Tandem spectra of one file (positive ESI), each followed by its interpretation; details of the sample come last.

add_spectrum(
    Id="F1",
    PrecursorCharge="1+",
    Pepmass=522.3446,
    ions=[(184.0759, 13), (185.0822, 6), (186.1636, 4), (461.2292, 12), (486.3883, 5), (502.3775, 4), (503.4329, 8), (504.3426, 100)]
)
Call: Not annotated. Eluted at 422 s.

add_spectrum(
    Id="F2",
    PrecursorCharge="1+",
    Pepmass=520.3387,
    ions=[(104.1067, 46, "C5H14NO+"), (184.0731, 100, "C5H15NO4P+"), (502.3289, 10, "C26H49NO6P+ (H2O lost)"), (520.3394, 22, "C26H51NO7P+ (precursor)")]
)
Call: LPC 18:2, C26H50NO7P, [M+H]+; lysophosphatidylcholine by its class-specific fragments. Eluted at 423 s.

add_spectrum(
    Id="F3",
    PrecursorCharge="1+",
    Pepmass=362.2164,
    ions=[(97.0645, 63, "C6H9O+"), (99.0436, 100, "C5H7O2+"), (101.0595, 44, "C5H9O2+"), (109.1009, 21, "C8H13+"), (111.0801, 19, "C7H11O+"), (113.0594, 70, "C6H9O2+"), (115.0752, 35, "C6H11O2+"), (121.1016, 10, "C9H13+"), (123.0801, 37, "C8H11O+"), (131.0701, 29, "C6H11O3+"), (132.1384, 26), (137.0964, 12, "C9H13O+"), (139.0745, 13, "C8H11O2+"), (141.0908, 12, "C8H13O2+"), (157.0852, 31, "C8H13O3+"), (169.0854, 11, "C9H13O3+"), (212.0356, 8), (212.0463, 8), (232.1569, 10), (243.1611, 20, "C16H21NO+•"), (266.9346, 9), (344.2642, 15), (351.0381, 12)]
)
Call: Composition C17H32NO7+; not identified further. Eluted at 425 s.

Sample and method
Mass spectrometer: LTQ Velos ETD
Study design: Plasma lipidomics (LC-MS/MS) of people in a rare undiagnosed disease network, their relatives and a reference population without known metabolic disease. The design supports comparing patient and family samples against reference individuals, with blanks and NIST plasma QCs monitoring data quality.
Run type: pooled QC
Method: LC-MS/MS lipidomics positive mode
Dataset: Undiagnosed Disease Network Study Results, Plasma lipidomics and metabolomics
